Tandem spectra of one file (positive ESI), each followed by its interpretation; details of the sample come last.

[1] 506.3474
89.0601 50
143.0839 34
146.0953 42 C10H12N+
147.1179 54
155.1048 33
159.1175 48 C12H15+
166.0912 46
179.1033 37
197.1329 36 C15H17+
199.1243 45
201.1586 38
203.1833 33
245.1636 46
253.1953 42 C19H25+
271.2063 146 C19H27O+
278.0266 35
287.1959 32
322.1397 38
399.2860 210
400.2910 61
402.3128 40
410.3064 111 C27H40NO2+ (C2H8O4 lost)
417.3408 36
428.3132 73 C27H42NO3+ (C2H6O3 lost)
429.3152 47
445.1502 35
446.3252 511 C27H44NO4+ (C2H4O2 lost)
447.3300 197
448.3383 48
470.3308 42
488.3392 99 C29H46NO5+ (H2O lost)
489.2586 41
503.2442 41
504.2766 35
504.3281 71
506.3485 999 C29H48NO6+ precursor
Interpretation: Ion formula C29H48NO6+; adduct and structure open. RT 3.7 min.

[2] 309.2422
79.0545 152 C6H7+
81.0348 86
81.0688 824 C6H9+
83.0863 137 C6H11+
93.0692 576 C7H9+
95.0639 66
95.0853 999 C7H11+
96.0916 89
97.1022 76
98.9715 81
99.0806 63 C6H11O+
105.0432 157
107.0851 804 C8H11+
108.0880 79
109.1006 352 C8H13+
110.1016 63
111.0793 94 C7H11O+
119.0588 84
120.0941 188 C9H12+•
121.1021 439
123.1154 398
133.0700 94
135.1164 340 C10H15+
137.0538 94
147.1140 117
149.1315 431 C11H17+
153.0915 74 C9H13O2+
163.1458 71
175.1479 71 C13H19+
249.2229 388
250.2301 74
267.2330 104 C17H31O2+ (C2H2O lost)
268.2256 122
288.1740 84
291.2342 96
309.2393 157 C19H33O3+ precursor
Interpretation: Ion formula C19H33O3+; adduct and structure open. RT 5.8 min.

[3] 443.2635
79.0553 100
89.0588 79 C4H9O2+
91.0517 82
93.0723 91
95.0844 407 C7H11+
107.0823 79
109.0948 138
119.0834 325
121.1003 419 C9H13+
126.0984 79
133.0984 123
137.1301 135
145.0963 141
147.1163 217 C11H15+
173.0304 103
177.1640 73 C13H21+
181.1205 79
189.1600 141
203.1780 999 C15H23+
204.1804 278
220.9234 73
258.9963 94
259.0958 73
263.1994 390 C17H27O2+
276.1569 88
280.1935 103
281.2167 82
283.1755 73 C12H27O7+
300.2723 105
323.2243 369
325.1977 94
356.1249 82
383.2451 120
419.1749 138
424.3288 82
440.2497 85
Interpretation: Ion formula C23H39O8+; adduct and structure open. RT 5.8 min.
Chance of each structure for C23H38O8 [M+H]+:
- Cochliobolin E, CC(=O)OCC1C2C(COC3OC(CO)C(O)C(O)C3O)=C(C)C1(C)CCC2C(C)C: 0.14
- other: 0.86

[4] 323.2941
79.0527 59
81.0697 146 C6H9+
83.0487 44 C5H7O+
83.0853 122 C6H11+
85.0643 37 C5H9O+
87.0443 133 C4H7O2+
91.0533 76 C7H7+
93.0681 43
94.0735 30
95.0841 148
96.0888 38
97.1002 83 C7H13+
107.0845 96 C8H11+
109.0991 145
111.1129 60
113.0590 36 C6H9O2+
119.0879 34
121.1003 235 C9H13+
123.1148 104
133.0974 42
135.1157 252 C10H15+
147.1232 31
151.1471 65 C11H19+
161.1334 44
175.1482 59 C13H19+
177.1635 38 C13H21+
191.1811 39
193.1953 37 C14H25+
205.1972 48
247.2375 34
287.2711 160 C21H35+ (2 H2O lost)
288.2849 29
305.2838 187 C21H37O+ (H2O lost)
306.2885 63
321.2486 38
323.2950 999 C21H39O2+ precursor
Interpretation: Ion formula C21H39O2+; adduct and structure open. RT 6.6 min.

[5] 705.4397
87.0446 7 C4H7O2+
117.0677 6
121.0658 7
131.0849 10 C10H11+
133.0848 10 C6H13O3+
147.0783 6 C8H12NaO+
177.1104 6
199.1487 6 C15H19+
203.1911 5
255.2319 44 C16H31O2+
256.2349 33
257.2399 10
283.2596 6
285.2764 5
291.2336 6
343.2600 6
363.1647 5 C16H27O9+
394.2223 9
451.2169 17
477.2279 13 C20H38NaO11+
495.2367 9
573.3553 6
645.4060 5
647.4345 69
648.4420 23
649.4414 6
701.4803 6
702.4860 16
703.4401 6
705.4402 999 C34H66NaO13+ precursor
Interpretation: C34H66NaO13+; most likely C34H66O13 as [M+Na]+. No structure assigned. RT 6.8 min.
Chance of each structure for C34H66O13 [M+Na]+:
- CCCCCCCCCCCCCC(=O)OCCOCCOCCOCCOCCOCCOCCOCCOCCOCC(=O)O (in silico): 0.22
- other: 0.78

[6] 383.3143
79.0543 263 C6H7+
81.0694 521 C6H9+
83.0865 445
85.1013 184 C6H13+
91.0546 232 C7H7+
93.0692 196 C7H9+
95.0839 714
97.1023 101
105.0666 192
107.0872 246
109.1014 412 C8H13+
119.0839 118
121.1004 999 C9H13+
123.1157 391 C9H15+
133.1007 465 C10H13+
135.1168 397 C10H15+
137.1324 209 C10H17+
147.1170 108 C11H15+
149.1341 120
150.1349 149
151.1475 403 C11H19+
161.1330 157 C12H17+
165.1662 118
175.1458 257
177.1630 325 C13H21+
189.1664 199
191.1798 205 C14H23+
205.1983 285
287.2679 724
288.2781 343
305.2833 763 C21H37O+ (C2H6O3 lost)
306.2823 238
323.2962 275
347.2906 105
365.3007 228
366.3094 180
Interpretation: C23H43O4+; most likely C23H42O4 as [M+H]+. No structure assigned. RT 7.2 min.
Chance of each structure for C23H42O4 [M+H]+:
- 2,4-dihydroxyhenicosa-12,15-dienyl acetate, CCCCCC=CCC=CCCCCCCCC(O)CC(O)COC(C)=O: 0.37
- other: 0.63

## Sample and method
Organism or sample type: Homo sapiens
MS platform: maXis impact HD
This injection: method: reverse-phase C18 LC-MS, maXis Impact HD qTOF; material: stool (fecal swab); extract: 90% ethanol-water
Title: American Gut Phase 1 - Metabolomics
Keywords: human, stool, fecal, metabolome
Repository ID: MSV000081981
